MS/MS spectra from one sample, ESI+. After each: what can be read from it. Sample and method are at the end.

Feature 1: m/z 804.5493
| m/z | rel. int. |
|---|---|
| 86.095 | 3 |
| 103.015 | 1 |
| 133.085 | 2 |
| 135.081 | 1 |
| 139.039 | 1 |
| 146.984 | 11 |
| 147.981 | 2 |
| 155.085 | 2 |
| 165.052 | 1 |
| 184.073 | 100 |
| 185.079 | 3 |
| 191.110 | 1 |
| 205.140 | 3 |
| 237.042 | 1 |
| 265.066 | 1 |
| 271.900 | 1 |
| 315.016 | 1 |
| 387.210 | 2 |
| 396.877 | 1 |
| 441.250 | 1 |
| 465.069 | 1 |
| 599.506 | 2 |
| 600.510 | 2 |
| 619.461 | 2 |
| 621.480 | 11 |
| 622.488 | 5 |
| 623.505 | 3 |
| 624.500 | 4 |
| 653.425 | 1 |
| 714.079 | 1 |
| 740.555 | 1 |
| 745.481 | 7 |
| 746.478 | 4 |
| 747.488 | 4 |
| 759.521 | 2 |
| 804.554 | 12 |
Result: [M+H]+ of PC 38:7, C46H78NO8P. RT = 10.0 min.
Fragment ions: 146.984 C4H4O4P+ | 745.481 C43H70O8P+ (loss of C3H9N) | 804.554 precursor

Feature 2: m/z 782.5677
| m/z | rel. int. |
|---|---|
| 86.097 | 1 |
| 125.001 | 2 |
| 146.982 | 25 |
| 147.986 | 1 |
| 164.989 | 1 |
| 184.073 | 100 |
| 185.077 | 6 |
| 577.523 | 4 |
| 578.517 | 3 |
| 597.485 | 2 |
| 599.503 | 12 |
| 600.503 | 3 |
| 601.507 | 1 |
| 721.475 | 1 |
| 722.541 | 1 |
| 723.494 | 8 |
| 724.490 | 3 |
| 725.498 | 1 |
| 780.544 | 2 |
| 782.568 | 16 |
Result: Composition C42H82NNaO8P+; not identified further. Likely class: Glycerophospholipids. RT = 13.2 min.
Fragment ions: 146.982 C2H5NaO4P+ | 723.494 C39H73NaO8P+ (loss of C3H9N) | 782.568 precursor

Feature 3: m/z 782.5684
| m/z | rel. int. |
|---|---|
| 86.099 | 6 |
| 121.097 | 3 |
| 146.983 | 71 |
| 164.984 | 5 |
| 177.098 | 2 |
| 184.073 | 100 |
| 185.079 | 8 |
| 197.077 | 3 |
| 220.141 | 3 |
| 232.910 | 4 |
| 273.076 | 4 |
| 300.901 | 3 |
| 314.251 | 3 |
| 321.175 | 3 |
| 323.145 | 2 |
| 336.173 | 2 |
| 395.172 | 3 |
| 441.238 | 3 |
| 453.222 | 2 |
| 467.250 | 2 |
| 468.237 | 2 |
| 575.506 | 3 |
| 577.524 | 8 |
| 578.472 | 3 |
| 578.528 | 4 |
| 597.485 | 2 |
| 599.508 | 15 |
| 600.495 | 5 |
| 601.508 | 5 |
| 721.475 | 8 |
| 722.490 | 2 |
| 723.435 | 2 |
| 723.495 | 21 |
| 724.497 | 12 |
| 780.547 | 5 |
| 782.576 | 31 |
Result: Composition C42H82NNaO8P+; not identified further. Likely class: Glycerophospholipids. RT = 13.1 min.
Fragment ions: 146.983 C2H5NaO4P+ | 600.495 C36H67NNaO4+ | 723.495 C39H73NaO8P+ (loss of C3H9N) | 782.576 precursor

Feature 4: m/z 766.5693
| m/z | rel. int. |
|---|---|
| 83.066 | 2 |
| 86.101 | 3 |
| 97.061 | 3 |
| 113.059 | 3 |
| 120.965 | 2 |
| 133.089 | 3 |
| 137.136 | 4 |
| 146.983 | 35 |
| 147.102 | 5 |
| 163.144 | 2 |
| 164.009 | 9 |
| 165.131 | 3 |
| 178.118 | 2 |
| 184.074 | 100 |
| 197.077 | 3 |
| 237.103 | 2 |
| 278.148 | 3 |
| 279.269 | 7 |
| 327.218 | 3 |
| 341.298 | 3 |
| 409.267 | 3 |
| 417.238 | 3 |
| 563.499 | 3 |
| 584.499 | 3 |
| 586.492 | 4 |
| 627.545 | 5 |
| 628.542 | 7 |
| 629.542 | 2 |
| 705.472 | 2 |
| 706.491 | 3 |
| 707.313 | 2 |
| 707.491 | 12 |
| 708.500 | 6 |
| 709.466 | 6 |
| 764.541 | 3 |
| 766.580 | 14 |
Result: Composition C44H81NO7P+; not identified further. Likely class: Glycerophospholipids. RT = 8.8 min.
Fragment ions: 147.102 C7H15O3+ | 279.269 C19H35O+ | 627.545 C38H76O4P+ | 628.542 C37H75NO4P+ | 708.500 C40H71NO7P+ (loss of C4H10) | 766.580 precursor

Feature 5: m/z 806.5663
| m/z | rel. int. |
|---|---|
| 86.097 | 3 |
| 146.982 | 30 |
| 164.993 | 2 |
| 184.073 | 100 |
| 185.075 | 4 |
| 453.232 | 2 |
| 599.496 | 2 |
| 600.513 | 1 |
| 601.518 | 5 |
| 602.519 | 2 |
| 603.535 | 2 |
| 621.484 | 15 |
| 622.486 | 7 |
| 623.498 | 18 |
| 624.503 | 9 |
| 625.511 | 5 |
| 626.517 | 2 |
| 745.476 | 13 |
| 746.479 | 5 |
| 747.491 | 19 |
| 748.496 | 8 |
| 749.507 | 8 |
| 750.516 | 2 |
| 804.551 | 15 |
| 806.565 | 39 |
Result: Ion C46H81NO8P+, likely [M+H]+ of C46H80NO8P; structure open. Likely class: Glycerophospholipids. RT = 8.7 min.
Fragment ions: 601.518 C39H69O4+ | 621.484 C34H70O7P+ | 806.565 precursor

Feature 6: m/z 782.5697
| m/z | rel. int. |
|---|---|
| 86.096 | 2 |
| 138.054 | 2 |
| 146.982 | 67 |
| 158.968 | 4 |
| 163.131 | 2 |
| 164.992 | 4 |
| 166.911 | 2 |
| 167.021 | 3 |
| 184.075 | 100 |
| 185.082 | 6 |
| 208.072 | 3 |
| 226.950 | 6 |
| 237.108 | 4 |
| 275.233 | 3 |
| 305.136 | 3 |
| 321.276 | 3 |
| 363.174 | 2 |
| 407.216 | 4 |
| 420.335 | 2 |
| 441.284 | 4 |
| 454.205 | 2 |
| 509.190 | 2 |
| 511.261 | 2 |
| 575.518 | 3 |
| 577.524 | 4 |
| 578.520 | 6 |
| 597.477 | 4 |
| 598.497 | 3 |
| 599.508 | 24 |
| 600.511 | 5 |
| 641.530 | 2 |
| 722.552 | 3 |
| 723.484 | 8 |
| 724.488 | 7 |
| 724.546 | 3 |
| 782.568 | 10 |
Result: Composition C42H82NNaO8P+; not identified further. Likely class: Glycerophospholipids. RT = 13.1 min.
Fragment ions: 146.982 C2H5NaO4P+ | 164.992 C2H7NaO5P+ | 185.082 C9H13O4+ | 599.508 C39H67O4+ | 724.488 C38H72NNaO8P+ (loss of C4H10) | 782.568 precursor

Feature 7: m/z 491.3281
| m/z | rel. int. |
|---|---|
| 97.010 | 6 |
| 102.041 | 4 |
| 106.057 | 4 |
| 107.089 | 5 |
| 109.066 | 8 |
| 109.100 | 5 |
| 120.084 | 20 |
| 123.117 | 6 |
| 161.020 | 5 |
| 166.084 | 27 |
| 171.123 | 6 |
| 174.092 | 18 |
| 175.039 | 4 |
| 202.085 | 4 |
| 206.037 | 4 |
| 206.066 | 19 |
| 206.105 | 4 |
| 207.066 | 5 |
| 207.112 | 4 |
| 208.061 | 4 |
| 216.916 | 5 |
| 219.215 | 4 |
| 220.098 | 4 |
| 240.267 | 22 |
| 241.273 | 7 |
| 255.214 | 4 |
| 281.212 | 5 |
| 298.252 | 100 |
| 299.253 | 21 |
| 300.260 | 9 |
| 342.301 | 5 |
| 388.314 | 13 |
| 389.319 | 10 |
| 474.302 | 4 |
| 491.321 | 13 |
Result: Ion C28H47N2O3S+, likely [M+H]+ of C28H46N2O3S; structure open. Likely class: Carboxylic acids and derivatives. RT = 9.3 min.
Possible structures for C28H46N2O3S [M+H]+ (probability): CCCCCCCCCCCCCCCC1NC(C(=O)NC(Cc2ccccc2)C(=O)O)CS1 (in silico), p=0.19 | something else, p=0.81
Fragment ions: 109.066 C7H9O+ | 120.084 C5H14NS+ | 123.117 C9H15+ | 174.092 C11H12NO+ | 175.039 C10H7O3+ | 207.112 C11H15N2O2+ | 255.214 C16H31S+ | 281.212 C17H29O3+ | 298.252 C21H32N+ | 342.301 C20H40NO3+ | 474.302 C28H44NO3S+ (loss of NH3)

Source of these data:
Source: Mus musculus
MS platform: maXis 4G
Preparation in this study: Samples extracted with methanol-water (7:3) with sulfadimethoxine internal standard; reverse phase C18 LC-MS on a maXis qTOF, positive electrospray.
Extract: methanol-water (7:3)
Material: stomach
Treatment: glycocholic acid gavage
Data set: Bile acids gavage experiment
Tags: bile acids, mice
MassIVE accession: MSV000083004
